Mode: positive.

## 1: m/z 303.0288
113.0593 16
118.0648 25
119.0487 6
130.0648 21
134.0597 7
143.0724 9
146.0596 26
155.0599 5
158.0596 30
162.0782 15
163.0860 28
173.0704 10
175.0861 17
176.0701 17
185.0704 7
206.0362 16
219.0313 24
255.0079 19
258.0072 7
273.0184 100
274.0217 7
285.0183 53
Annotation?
C12H13Cl2N2O3+; most likely C12H12Cl2N2O3 as [M+H]+. No structure assigned. Elutes at 1.1 min.
Peak formulas, by exact mass: m/z 113.0593 C6H9O2+ | m/z 118.0648 C8H8N+ | m/z 119.0487 C8H7O+ | m/z 130.0648 C9H8N+ | m/z 134.0597 C8H8NO+ | m/z 146.0596 C9H8NO+ | m/z 155.0599 C10H7N2+ | m/z 158.0596 C10H8NO+ | m/z 162.0782 C9H10N2O+• | m/z 163.0860 C9H11N2O+ | m/z 173.0704 C10H9N2O+ | m/z 175.0861 C10H11N2O+ | m/z 176.0701 C10H10NO2+ | m/z 185.0704 C11H9N2O+ | m/z 206.0362 C11H9ClNO+ | m/z 219.0313 C11H8ClN2O+ | m/z 255.0079 C11H9Cl2N2O+ | m/z 258.0072 C11H10Cl2NO2+ | m/z 273.0184 C11H11Cl2N2O2+ | m/z 285.0183 C12H11Cl2N2O2+

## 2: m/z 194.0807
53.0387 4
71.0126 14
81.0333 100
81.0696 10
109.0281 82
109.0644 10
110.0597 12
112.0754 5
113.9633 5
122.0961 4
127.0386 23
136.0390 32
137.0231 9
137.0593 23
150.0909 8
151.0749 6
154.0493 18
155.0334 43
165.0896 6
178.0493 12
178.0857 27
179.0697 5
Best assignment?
The ion is C10H12NO3+. Elutes at 1.2 min.
Peak formulas, by exact mass: m/z 53.0387 C4H5+ | m/z 71.0126 C3H3O2+ | m/z 81.0333 C5H5O+ | m/z 81.0696 C6H9+ | m/z 109.0281 C6H5O2+ | m/z 109.0644 C7H9O+ | m/z 110.0597 C6H8NO+ | m/z 112.0754 C6H10NO+ | m/z 122.0961 C8H12N+ | m/z 127.0386 C6H7O3+ | m/z 136.0390 C7H6NO2+ | m/z 137.0231 C7H5O3+ | m/z 137.0593 C8H9O2+ | m/z 150.0909 C9H12NO+ | m/z 151.0749 C9H11O2+ | m/z 154.0493 C7H8NO3+ | m/z 178.0493 C9H8NO3+

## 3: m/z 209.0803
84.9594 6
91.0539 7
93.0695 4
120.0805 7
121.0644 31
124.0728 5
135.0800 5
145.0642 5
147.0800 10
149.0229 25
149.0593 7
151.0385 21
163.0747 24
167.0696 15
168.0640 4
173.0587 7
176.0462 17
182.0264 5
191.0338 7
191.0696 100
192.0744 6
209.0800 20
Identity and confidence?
The ion is C11H13O4+. Elutes at 1.2 min.
Peak formulas, by exact mass: m/z 91.0539 C7H7+ | m/z 121.0644 C8H9O+ | m/z 135.0800 C9H11O+ | m/z 145.0642 C10H9O+ | m/z 147.0800 C10H11O+ | m/z 149.0229 C8H5O3+ | m/z 149.0593 C9H9O2+ | m/z 151.0385 C8H7O3+ | m/z 163.0747 C10H11O2+ | m/z 167.0696 C9H11O3+ | m/z 173.0587 C11H9O2+ | m/z 176.0462 C10H8O3+• | m/z 191.0696 C11H11O3+ | m/z 209.0800 precursor

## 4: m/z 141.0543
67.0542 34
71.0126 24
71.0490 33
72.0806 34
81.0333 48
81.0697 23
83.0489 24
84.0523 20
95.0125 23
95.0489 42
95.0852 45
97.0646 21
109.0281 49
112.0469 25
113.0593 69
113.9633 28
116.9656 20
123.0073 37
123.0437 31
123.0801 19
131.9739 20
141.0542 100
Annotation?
The ion is C7H9O3+. Elutes at 1.1 min.
Peak formulas, by exact mass: m/z 67.0542 C5H7+ | m/z 71.0126 C3H3O2+ | m/z 71.0490 C4H7O+ | m/z 81.0333 C5H5O+ | m/z 83.0489 C5H7O+ | m/z 95.0125 C5H3O2+ | m/z 95.0489 C6H7O+ | m/z 97.0646 C6H9O+ | m/z 109.0281 C6H5O2+ | m/z 113.0593 C6H9O2+ | m/z 123.0437 C7H7O2+ | m/z 141.0542 precursor

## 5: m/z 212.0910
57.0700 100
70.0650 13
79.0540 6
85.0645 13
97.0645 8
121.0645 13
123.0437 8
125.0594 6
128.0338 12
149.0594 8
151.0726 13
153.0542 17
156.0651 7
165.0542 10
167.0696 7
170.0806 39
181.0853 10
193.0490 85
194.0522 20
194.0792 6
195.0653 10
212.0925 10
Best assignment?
The ion is C10H14NO4+. Elutes at 1.1 min.
Peak formulas, by exact mass: m/z 57.0700 C4H9+ | m/z 70.0650 C4H8N+ | m/z 79.0540 C6H7+ | m/z 85.0645 C5H9O+ | m/z 97.0645 C6H9O+ | m/z 121.0645 C8H9O+ | m/z 123.0437 C7H7O2+ | m/z 125.0594 C7H9O2+ | m/z 128.0338 C5H6NO3+ | m/z 149.0594 C9H9O2+ | m/z 153.0542 C8H9O3+ | m/z 156.0651 C7H10NO3+ | m/z 165.0542 C9H9O3+ | m/z 167.0696 C9H11O3+ | m/z 170.0806 C8H12NO3+ | m/z 195.0653 C10H11O4+ | m/z 212.0925 precursor

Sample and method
Organism: Alternaria
Instrument: Q Exactive
Study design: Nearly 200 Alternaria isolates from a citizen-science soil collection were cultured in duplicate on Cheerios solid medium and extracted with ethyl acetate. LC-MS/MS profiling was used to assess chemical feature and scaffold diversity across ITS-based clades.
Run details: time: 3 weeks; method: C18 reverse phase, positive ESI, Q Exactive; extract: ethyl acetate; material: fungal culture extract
Dataset: Chemical and Genetic Fungal Diversity
Repository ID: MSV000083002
